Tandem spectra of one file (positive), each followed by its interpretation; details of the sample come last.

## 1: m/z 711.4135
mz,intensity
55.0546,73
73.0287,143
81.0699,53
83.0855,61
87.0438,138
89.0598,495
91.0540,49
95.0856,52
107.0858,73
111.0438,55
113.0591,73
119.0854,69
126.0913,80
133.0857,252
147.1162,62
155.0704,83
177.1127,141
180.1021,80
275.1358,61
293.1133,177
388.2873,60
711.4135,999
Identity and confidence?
Likely formula C32H64O15 ([M+Na]+, ion C32H64NaO15+). Another ion of the same compound would help confirm this. Confidence 0.92. Elutes at 278 s.
Assigned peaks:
711.4135: C32H64NaO15+ precursor
177.1127: C8H17O4+
155.0704: C8H11O3+
147.1162: C11H15+
133.0857: C6H13O3+
119.0854: C9H11+
113.0591: C6H9O2+
111.0438: C6H7O2+
107.0858: C8H11+
95.0856: C7H11+
91.0540: C7H7+
89.0598: C4H9O2+
87.0438: C4H7O2+
83.0855: C6H11+
81.0699: C6H9+
73.0287: C3H5O2+
55.0546: C4H7+

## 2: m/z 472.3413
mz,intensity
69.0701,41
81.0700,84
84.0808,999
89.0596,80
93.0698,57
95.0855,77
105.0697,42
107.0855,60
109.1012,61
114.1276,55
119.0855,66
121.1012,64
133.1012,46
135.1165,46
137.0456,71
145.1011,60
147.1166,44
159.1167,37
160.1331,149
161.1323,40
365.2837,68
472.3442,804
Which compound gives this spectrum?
Composition C29H46NO4+; not identified further. Confidence 1.00. Elutes at 278 s.
Assigned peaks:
472.3442: C29H46NO4+ precursor
365.2837: C26H37O+
160.1331: C8H18NO2+
147.1166: C11H15+
145.1011: C11H13+
135.1165: C10H15+
133.1012: C10H13+
121.1012: C9H13+
119.0855: C9H11+
114.1276: C7H16N+
109.1012: C8H13+
107.0855: C8H11+
105.0697: C8H9+
95.0855: C7H11+
93.0698: C7H9+
84.0808: C5H10N+
81.0700: C6H9+
69.0701: C5H9+

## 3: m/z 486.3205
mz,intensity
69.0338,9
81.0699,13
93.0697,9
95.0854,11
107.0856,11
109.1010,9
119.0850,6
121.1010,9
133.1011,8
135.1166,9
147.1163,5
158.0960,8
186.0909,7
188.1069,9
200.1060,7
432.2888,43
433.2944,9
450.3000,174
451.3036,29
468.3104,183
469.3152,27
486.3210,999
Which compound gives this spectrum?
Composition C29H44NO5+; not identified further. Confidence 0.97. Elutes at 279 s.
Assigned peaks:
486.3210: C29H44NO5+ precursor
468.3104: C29H42NO4+
450.3000: C29H40NO3+
432.2888: C29H38NO2+
188.1069: C12H14NO+
186.0909: C12H12NO+
158.0960: C11H12N+
135.1166: C10H15+
133.1011: C10H13+
121.1010: C9H13+
109.1010: C8H13+
107.0856: C8H11+
95.0854: C7H11+
93.0697: C7H9+
81.0699: C6H9+
69.0338: C4H5O+

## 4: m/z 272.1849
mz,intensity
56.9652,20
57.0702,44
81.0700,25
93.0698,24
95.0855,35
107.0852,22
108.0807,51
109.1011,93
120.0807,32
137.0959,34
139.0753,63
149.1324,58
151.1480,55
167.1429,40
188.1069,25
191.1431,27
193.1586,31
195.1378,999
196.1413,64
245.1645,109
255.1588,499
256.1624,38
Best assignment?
Composition C14H26NO4+; not identified further. Confidence 1.00. Elutes at 279 s.
Assigned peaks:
255.1588: C14H23O4+
195.1378: C12H19O2+
167.1429: C11H19O+
151.1480: C11H19+
149.1324: C11H17+
139.0753: C8H11O2+
109.1011: C8H13+
57.0702: C4H9+

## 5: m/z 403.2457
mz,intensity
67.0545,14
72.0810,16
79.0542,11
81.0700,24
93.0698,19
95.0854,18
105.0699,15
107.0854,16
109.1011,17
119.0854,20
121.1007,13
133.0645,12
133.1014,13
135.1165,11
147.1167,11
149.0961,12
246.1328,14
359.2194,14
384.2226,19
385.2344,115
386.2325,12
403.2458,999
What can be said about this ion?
Likely formula C22H36O5 ([M+Na]+, ion C22H36NaO5+). Confidence 0.96. Elutes at 279 s.
Possible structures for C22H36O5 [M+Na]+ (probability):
0.10 Limaprost, CCCCC(C)CC(O)C=CC1C(O)CC(=O)C1CCCCC=CC(=O)O
0.05 Dihomo-PGI2, CCCCCC(O)C=CC1C(O)CC2OC(=CCCCCCC(=O)O)CC21
0.05 CCC=CCC=CCC(O)C=CC1C(O)CC(O)C1CCCCCC(=O)O
0.04 CC(=O)OC1C(O)C(C)=C(CCC(C)CC(=O)O)C2(C)CCCC(C)(C)C12
0.76 something else
Assigned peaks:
403.2458: C22H36NaO5+ precursor
385.2344: C22H34NaO4+
359.2194: C20H32NaO4+
149.0961: C10H13O+
147.1167: C11H15+
135.1165: C10H15+
133.1014: C10H13+
133.0645: C9H9O+
121.1007: C9H13+
119.0854: C9H11+
109.1011: C8H13+
107.0854: C8H11+
105.0699: C8H9+
95.0854: C7H11+
93.0698: C7H9+
81.0700: C6H9+
79.0542: C6H7+
67.0545: C5H7+

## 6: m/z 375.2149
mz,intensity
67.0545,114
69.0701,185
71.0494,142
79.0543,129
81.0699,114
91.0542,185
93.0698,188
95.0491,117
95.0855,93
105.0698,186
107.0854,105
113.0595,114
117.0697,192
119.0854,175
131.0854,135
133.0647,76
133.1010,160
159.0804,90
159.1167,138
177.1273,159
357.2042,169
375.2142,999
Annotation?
Composition C22H31O5+; not identified further. Confidence 1.00. Elutes at 280 s.
Assigned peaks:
375.2142: C22H31O5+ precursor
357.2042: C22H29O4+
177.1273: C12H17O+
159.1167: C12H15+
159.0804: C11H11O+
133.1010: C10H13+
133.0647: C9H9O+
131.0854: C10H11+
119.0854: C9H11+
117.0697: C9H9+
113.0595: C6H9O2+
107.0854: C8H11+
105.0698: C8H9+
95.0855: C7H11+
95.0491: C6H7O+
93.0698: C7H9+
91.0542: C7H7+
81.0699: C6H9+
79.0543: C6H7+
71.0494: C4H7O+
69.0701: C5H9+
67.0545: C5H7+

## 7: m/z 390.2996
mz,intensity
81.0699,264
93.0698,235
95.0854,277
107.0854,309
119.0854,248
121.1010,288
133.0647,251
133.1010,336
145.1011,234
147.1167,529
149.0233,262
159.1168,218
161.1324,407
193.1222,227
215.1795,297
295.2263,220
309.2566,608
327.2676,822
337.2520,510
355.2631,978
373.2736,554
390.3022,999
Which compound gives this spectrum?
Composition C24H40NO3+; not identified further. Class: Steroids and steroid derivatives. Confidence 0.98. Elutes at 280 s.
Assigned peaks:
390.3022: C24H40NO3+ precursor
373.2736: C24H37O3+
355.2631: C24H35O2+
337.2520: C24H33O+
327.2676: C23H35O+
309.2566: C23H33+
295.2263: C18H31O3+
215.1795: C16H23+
193.1222: C12H17O2+
161.1324: C12H17+
159.1168: C12H15+
149.0233: C8H5O3+
147.1167: C11H15+
145.1011: C11H13+
133.1010: C10H13+
133.0647: C9H9O+
121.1010: C9H13+
119.0854: C9H11+
107.0854: C8H11+
95.0854: C7H11+
93.0698: C7H9+
81.0699: C6H9+

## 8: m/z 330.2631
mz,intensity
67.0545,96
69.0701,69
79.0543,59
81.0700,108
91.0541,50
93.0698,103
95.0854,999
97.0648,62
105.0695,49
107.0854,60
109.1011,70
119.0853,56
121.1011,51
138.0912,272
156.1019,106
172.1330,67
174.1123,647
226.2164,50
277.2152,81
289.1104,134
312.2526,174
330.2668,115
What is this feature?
Composition C18H36NO4+; not identified further. Confidence 0.99. Elutes at 281 s.
Assigned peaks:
330.2668: C18H36NO4+ precursor
312.2526: C18H34NO3+
277.2152: C18H29O2+
226.2164: C14H28NO+
174.1123: C8H16NO3+
172.1330: C9H18NO2+
156.1019: C8H14NO2+
138.0912: C8H12NO+
121.1011: C9H13+
119.0853: C9H11+
109.1011: C8H13+
107.0854: C8H11+
105.0695: C8H9+
97.0648: C6H9O+
95.0854: C7H11+
93.0698: C7H9+
91.0541: C7H7+
81.0700: C6H9+
79.0543: C6H7+
69.0701: C5H9+
67.0545: C5H7+

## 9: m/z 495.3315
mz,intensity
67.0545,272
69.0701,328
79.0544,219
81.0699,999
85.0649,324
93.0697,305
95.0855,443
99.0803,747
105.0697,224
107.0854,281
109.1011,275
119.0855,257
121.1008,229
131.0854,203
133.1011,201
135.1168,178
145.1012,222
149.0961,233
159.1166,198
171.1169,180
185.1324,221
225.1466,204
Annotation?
Composition C28H47O7+; not identified further. Confidence 0.99. Elutes at 281 s.
Possible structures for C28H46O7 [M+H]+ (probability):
0.10 Pladienolide A, CCC(O)C(C)C1OC1CC(C)C=CC=C(C)C1OC(=O)CC(O)CCC(C)(O)C(O)C=CC1C
0.07 CCC(O)C(C)C1OC1CC(C)C=CC=CC1OC(=O)C(C)C(O)CCC(C)(O)C(O)C=CC1C
0.04 CCC(O)C(C)C1OC1CC(C)(O)C=CC=C(C)C1OC(=O)CC(O)CCC(C)(O)CC=CC1C
0.03 CCC(O)C(C)C1OC1CC(C)C=CC=C(C)C1OC(=O)CC(O)CCC(C)(O)CCC(=O)C1C
0.76 something else
Assigned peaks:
185.1324: C14H17+
171.1169: C13H15+
159.1166: C12H15+
149.0961: C10H13O+
145.1012: C11H13+
135.1168: C10H15+
133.1011: C10H13+
131.0854: C10H11+
121.1008: C9H13+
119.0855: C9H11+
109.1011: C8H13+
107.0854: C8H11+
105.0697: C8H9+
99.0803: C6H11O+
95.0855: C7H11+
93.0697: C7H9+
85.0649: C5H9O+
81.0699: C6H9+
79.0544: C6H7+
69.0701: C5H9+
67.0545: C5H7+

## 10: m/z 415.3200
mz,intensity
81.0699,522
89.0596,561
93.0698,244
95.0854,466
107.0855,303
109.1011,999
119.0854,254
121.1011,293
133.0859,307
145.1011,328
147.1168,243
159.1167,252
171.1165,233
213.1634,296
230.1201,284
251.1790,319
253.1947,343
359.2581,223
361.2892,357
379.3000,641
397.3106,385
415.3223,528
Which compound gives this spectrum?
Composition C27H43O3+; not identified further. Class: Steroids and steroid derivatives. Confidence 1.00. Elutes at 282 s.
Assigned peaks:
415.3223: C27H43O3+ precursor
397.3106: C27H41O2+
379.3000: C27H39O+
361.2892: C27H37+
359.2581: C23H35O3+
253.1947: C19H25+
213.1634: C16H21+
171.1165: C13H15+
159.1167: C12H15+
147.1168: C11H15+
145.1011: C11H13+
121.1011: C9H13+
119.0854: C9H11+
109.1011: C8H13+
107.0855: C8H11+
95.0854: C7H11+
93.0698: C7H9+
81.0699: C6H9+

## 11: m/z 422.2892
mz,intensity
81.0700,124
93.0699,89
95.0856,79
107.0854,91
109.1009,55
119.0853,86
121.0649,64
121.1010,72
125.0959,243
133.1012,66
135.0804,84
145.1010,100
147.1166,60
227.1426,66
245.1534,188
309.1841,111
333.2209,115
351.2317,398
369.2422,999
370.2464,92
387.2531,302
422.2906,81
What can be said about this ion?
Likely formula C24H36O5 ([M+NH4]+, ion C24H40NO5+). Class: Steroids and steroid derivatives. Confidence 0.97. Elutes at 283 s.
Assigned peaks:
422.2906: C24H40NO5+ precursor
387.2531: C24H35O4+
369.2422: C24H33O3+
351.2317: C24H31O2+
333.2209: C24H29O+
309.1841: C21H25O2+
245.1534: C16H21O2+
227.1426: C16H19O+
147.1166: C11H15+
145.1010: C11H13+
135.0804: C9H11O+
133.1012: C10H13+
125.0959: C8H13O+
121.1010: C9H13+
121.0649: C8H9O+
119.0853: C9H11+
109.1009: C8H13+
107.0854: C8H11+
95.0856: C7H11+
93.0699: C7H9+
81.0700: C6H9+

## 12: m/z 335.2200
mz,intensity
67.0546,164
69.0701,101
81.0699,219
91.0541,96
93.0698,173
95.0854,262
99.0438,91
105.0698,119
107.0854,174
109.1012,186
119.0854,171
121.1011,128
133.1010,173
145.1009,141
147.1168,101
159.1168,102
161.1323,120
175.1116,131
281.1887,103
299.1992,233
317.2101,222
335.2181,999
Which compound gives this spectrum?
Not annotated. Elutes at 284 s.

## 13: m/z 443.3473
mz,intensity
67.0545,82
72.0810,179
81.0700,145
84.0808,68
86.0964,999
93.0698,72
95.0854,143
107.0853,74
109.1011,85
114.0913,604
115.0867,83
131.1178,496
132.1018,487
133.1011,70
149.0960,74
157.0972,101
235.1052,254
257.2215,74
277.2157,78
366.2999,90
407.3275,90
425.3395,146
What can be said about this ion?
Likely formula C24H46N2O5 ([M+H]+, ion C24H47N2O5+). Confidence 0.86. Elutes at 284 s.
Assigned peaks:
407.3275: C24H43N2O3+
366.2999: C22H40NO3+
257.2215: C14H29N2O2+
157.0972: C7H13N2O2+
149.0960: C10H13O+
133.1011: C10H13+
132.1018: C6H14NO2+
131.1178: C6H15N2O+
115.0867: C5H11N2O+
114.0913: C6H12NO+
109.1011: C8H13+
107.0853: C8H11+
95.0854: C7H11+
93.0698: C7H9+
86.0964: C5H12N+
84.0808: C5H10N+
81.0700: C6H9+
72.0810: C4H10N+
67.0545: C5H7+

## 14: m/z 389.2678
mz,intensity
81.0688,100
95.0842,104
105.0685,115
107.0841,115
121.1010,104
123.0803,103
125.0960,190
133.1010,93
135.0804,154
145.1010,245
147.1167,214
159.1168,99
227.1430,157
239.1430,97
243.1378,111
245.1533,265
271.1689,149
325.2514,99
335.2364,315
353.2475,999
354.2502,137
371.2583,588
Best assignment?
Composition C24H37O4+; not identified further. Class: Steroids and steroid derivatives. Confidence 1.00. Elutes at 285 s.
Assigned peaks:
371.2583: C24H35O3+
353.2475: C24H33O2+
335.2364: C24H31O+
325.2514: C23H33O+
271.1689: C18H23O2+
245.1533: C16H21O2+
243.1378: C16H19O2+
227.1430: C16H19O+
159.1168: C12H15+
147.1167: C11H15+
145.1010: C11H13+
135.0804: C9H11O+
133.1010: C10H13+
125.0960: C8H13O+
123.0803: C8H11O+
121.1010: C9H13+
81.0688: C6H9+

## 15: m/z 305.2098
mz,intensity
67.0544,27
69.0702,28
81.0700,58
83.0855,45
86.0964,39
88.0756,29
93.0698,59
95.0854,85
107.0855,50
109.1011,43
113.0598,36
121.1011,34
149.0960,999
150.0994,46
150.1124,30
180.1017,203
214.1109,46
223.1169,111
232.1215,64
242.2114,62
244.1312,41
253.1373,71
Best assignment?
Likely formula C19H28O3 ([M+H]+, ion C19H29O3+). Confidence 0.93. Elutes at 285 s.
Assigned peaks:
149.0960: C10H13O+
109.1011: C8H13+
107.0855: C8H11+
95.0854: C7H11+
93.0698: C7H9+
83.0855: C6H11+
81.0700: C6H9+

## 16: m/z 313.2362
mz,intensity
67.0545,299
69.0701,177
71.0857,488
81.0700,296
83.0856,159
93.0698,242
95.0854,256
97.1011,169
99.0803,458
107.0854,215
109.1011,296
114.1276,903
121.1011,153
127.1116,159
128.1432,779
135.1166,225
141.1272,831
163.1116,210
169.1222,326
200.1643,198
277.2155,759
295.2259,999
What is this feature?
Composition C18H33O4+; not identified further. Confidence 1.00. Elutes at 285 s.
Assigned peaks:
295.2259: C18H31O3+
277.2155: C18H29O2+
169.1222: C10H17O2+
163.1116: C11H15O+
141.1272: C9H17O+
135.1166: C10H15+
127.1116: C8H15O+
121.1011: C9H13+
109.1011: C8H13+
107.0854: C8H11+
99.0803: C6H11O+
97.1011: C7H13+
95.0854: C7H11+
93.0698: C7H9+
83.0856: C6H11+
81.0700: C6H9+
71.0857: C5H11+
69.0701: C5H9+
67.0545: C5H7+

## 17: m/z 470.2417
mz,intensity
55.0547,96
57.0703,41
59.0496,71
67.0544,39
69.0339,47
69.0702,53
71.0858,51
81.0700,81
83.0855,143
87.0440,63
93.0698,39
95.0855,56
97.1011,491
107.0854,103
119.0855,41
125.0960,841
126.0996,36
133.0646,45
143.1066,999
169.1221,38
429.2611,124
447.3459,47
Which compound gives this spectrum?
Likely formula C20H36O9S ([M+NH4]+, ion C20H40NO9S+). Confidence 0.92. Elutes at 285 s.
Assigned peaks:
143.1066: C8H15O2+
133.0646: C9H9O+
125.0960: C8H13O+
119.0855: C9H11+
107.0854: C8H11+
97.1011: C7H13+
95.0855: C7H11+
87.0440: C4H7O2+
83.0855: C6H11+
81.0700: C6H9+
71.0858: C5H11+
69.0702: C5H9+
69.0339: C4H5O+
59.0496: C3H7O+
57.0703: C4H9+
55.0547: C4H7+

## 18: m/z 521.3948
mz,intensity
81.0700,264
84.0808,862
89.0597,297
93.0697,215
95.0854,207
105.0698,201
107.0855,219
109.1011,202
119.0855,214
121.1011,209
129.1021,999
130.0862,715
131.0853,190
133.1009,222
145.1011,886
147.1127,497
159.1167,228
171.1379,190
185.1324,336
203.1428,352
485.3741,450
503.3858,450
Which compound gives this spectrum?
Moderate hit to Lys-HDCA, CC(CCC(=O)NC(CCCCN)C(=O)O)C1CCC2C3CC(O)C4CC(O)CCC4(C)C3CCC12C; C30H52N2O5 as [M+H]+. The formula is firmer than the structure. Could also be Lys-CDCA (CC(CCC(=O)NC(CCCCN)C(=O)O)C1CCC2C3C(O)CC4CC(O)CCC4(C)C3CCC12C). Elutes at 285 s.
Assigned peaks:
185.1324: C14H17+
159.1167: C12H15+
147.1127: C6H15N2O2+
145.1011: C11H13+
133.1009: C10H13+
131.0853: C10H11+
130.0862: C6H12NO2+
129.1021: C6H13N2O+
121.1011: C9H13+
119.0855: C9H11+
109.1011: C8H13+
107.0855: C8H11+
105.0698: C8H9+
95.0854: C7H11+
93.0697: C7H9+
84.0808: C5H10N+
81.0700: C6H9+

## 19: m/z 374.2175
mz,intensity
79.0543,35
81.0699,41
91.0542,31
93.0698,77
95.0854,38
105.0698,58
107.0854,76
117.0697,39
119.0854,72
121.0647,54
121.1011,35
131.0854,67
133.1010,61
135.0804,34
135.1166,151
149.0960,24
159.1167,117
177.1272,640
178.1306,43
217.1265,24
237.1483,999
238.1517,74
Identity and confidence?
Likely formula C18H28O7 ([M+NH4]+, ion C18H32NO7+). Confidence 0.94. Elutes at 286 s.
Assigned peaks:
237.1483: C14H21O3+
177.1272: C12H17O+
159.1167: C12H15+
135.1166: C10H15+
133.1010: C10H13+
131.0854: C10H11+
121.0647: C8H9O+
119.0854: C9H11+
107.0854: C8H11+
105.0698: C8H9+
93.0698: C7H9+
81.0699: C6H9+

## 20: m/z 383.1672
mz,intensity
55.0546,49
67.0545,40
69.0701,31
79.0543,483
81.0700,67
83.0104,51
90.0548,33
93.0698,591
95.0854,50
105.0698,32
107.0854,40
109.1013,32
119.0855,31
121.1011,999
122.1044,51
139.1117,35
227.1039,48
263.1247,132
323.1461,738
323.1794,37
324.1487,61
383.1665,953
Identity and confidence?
Likely formula C17H28O8 ([M+Na]+, ion C17H28NaO8+). Class: Carboxylic acids and derivatives. Confidence 0.96. Elutes at 286 s.
Possible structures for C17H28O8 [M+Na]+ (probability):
0.06 4,6,8-triacetyloxynonan-2-yl acetate, CC(=O)OC(C)CC(CC(CC(C)OC(C)=O)OC(C)=O)OC(C)=O
0.04 [(2R,3R,4R,5S)-3,4,5-triacetyloxynonan-2-yl] acetate, CCCCC(OC(C)=O)C(OC(C)=O)C(OC(C)=O)C(C)OC(C)=O
0.90 something else
Assigned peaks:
383.1665: C17H28NaO8+ precursor
323.1461: C15H24NaO6+
263.1247: C13H20NaO4+
121.1011: C9H13+
107.0854: C8H11+
95.0854: C7H11+
93.0698: C7H9+
83.0104: C2H4NaO2+
81.0700: C6H9+
79.0543: C6H7+
67.0545: C5H7+
55.0546: C4H7+

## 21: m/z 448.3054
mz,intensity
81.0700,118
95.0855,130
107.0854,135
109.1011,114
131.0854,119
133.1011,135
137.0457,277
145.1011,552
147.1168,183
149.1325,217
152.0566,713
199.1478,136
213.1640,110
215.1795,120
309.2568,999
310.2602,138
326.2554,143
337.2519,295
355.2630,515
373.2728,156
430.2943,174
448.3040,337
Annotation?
Likely formula C26H41NO5 ([M+H]+, ion C26H42NO5+). Confidence 0.91. Elutes at 287 s.
Possible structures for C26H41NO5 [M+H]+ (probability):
0.12 CC(CCC(=O)NCC(=O)O)C1CCC2C3CCC4CC(O)CCC4(C)C3CC(=O)C12C (in silico)
0.88 something else
Assigned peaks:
448.3040: C26H42NO5+ precursor
430.2943: C26H40NO4+
373.2728: C24H37O3+
355.2630: C24H35O2+
337.2519: C24H33O+
309.2568: C23H33+
215.1795: C16H23+
213.1640: C16H21+
199.1478: C15H19+
149.1325: C11H17+
147.1168: C11H15+
145.1011: C11H13+
133.1011: C10H13+
131.0854: C10H11+
109.1011: C8H13+
107.0854: C8H11+
95.0855: C7H11+
81.0700: C6H9+

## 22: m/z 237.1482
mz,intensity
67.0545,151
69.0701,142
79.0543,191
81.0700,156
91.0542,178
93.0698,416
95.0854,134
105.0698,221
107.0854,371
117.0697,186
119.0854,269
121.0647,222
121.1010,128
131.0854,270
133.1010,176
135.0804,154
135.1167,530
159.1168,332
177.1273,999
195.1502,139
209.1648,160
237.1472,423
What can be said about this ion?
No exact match. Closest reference: Jasmonic acid, CCC=CCC1C(=O)CCC1CC(=O)O ([M+H]+ 211.1329), shifted by +26.0157 (+C2H2). That gives C14H20O3 ([M+H]+). The formula is firmer than the structure. Co-elutes with scan 19, which gives this ion as a fragment: possibly formed in the source. Elutes at 287 s.
Assigned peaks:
237.1472: C14H21O3+ precursor
177.1273: C12H17O+
159.1168: C12H15+
135.1167: C10H15+
135.0804: C9H11O+
133.1010: C10H13+
131.0854: C10H11+
121.1010: C9H13+
121.0647: C8H9O+
119.0854: C9H11+
117.0697: C9H9+
107.0854: C8H11+
105.0698: C8H9+
95.0854: C7H11+
93.0698: C7H9+
91.0542: C7H7+
81.0700: C6H9+
79.0543: C6H7+
69.0701: C5H9+
67.0545: C5H7+

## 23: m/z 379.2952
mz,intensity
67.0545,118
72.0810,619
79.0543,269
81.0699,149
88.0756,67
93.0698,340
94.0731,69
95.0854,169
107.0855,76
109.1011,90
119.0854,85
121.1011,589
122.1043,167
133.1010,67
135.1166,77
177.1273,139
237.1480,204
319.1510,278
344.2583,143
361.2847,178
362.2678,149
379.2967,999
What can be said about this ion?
Likely formula C22H38N2O3 ([M+H]+, ion C22H39N2O3+). Confidence 0.74. Elutes at 288 s.
Assigned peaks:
379.2967: C22H39N2O3+ precursor
362.2678: C22H36NO3+
361.2847: C22H37N2O2+
344.2583: C22H34NO2+
237.1480: C14H21O3+
177.1273: C12H17O+
135.1166: C10H15+
133.1010: C10H13+
121.1011: C9H13+
119.0854: C9H11+
109.1011: C8H13+
107.0855: C8H11+
95.0854: C7H11+
93.0698: C7H9+
88.0756: C4H10NO+
81.0699: C6H9+
79.0543: C6H7+
72.0810: C4H10N+
67.0545: C5H7+

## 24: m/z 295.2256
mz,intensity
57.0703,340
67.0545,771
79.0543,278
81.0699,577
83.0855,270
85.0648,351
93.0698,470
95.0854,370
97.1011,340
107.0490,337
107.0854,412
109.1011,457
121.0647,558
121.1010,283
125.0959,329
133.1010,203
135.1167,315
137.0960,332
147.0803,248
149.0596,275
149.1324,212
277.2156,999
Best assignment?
Composition C18H31O3+; not identified further. Confidence 1.00. Elutes at 289 s.
Assigned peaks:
277.2156: C18H29O2+
149.1324: C11H17+
149.0596: C9H9O2+
147.0803: C10H11O+
137.0960: C9H13O+
135.1167: C10H15+
133.1010: C10H13+
125.0959: C8H13O+
121.1010: C9H13+
121.0647: C8H9O+
109.1011: C8H13+
107.0854: C8H11+
107.0490: C7H7O+
97.1011: C7H13+
95.0854: C7H11+
93.0698: C7H9+
85.0648: C5H9O+
83.0855: C6H11+
81.0699: C6H9+
79.0543: C6H7+
67.0545: C5H7+
57.0703: C4H9+

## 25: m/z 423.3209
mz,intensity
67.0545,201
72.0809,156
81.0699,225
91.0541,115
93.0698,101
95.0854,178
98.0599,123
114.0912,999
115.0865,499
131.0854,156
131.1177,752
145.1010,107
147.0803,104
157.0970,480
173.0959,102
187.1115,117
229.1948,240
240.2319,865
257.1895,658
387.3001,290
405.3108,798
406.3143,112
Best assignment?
Likely formula C24H42N2O4 ([M+H]+, ion C24H43N2O4+). Confidence 0.86. Elutes at 290 s.
Assigned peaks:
405.3108: C24H41N2O3+
387.3001: C24H39N2O2+
240.2319: C15H30NO+
229.1948: C17H25+
187.1115: C13H15O+
173.0959: C12H13O+
157.0970: C7H13N2O2+
147.0803: C10H11O+
145.1010: C11H13+
131.1177: C6H15N2O+
131.0854: C10H11+
115.0865: C5H11N2O+
114.0912: C6H12NO+
98.0599: C5H8NO+
95.0854: C7H11+
93.0698: C7H9+
91.0541: C7H7+
81.0699: C6H9+
72.0809: C4H10N+
67.0545: C5H7+

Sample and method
Organism: Homo sapiens
MS platform: Q Exactive
Study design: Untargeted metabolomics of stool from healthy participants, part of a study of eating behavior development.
Sample: method: C18 RP-UHPLC, Q Exactive, positive mode; clinical group: healthy; extract: ethanol-water (9:1); material: stool
Project: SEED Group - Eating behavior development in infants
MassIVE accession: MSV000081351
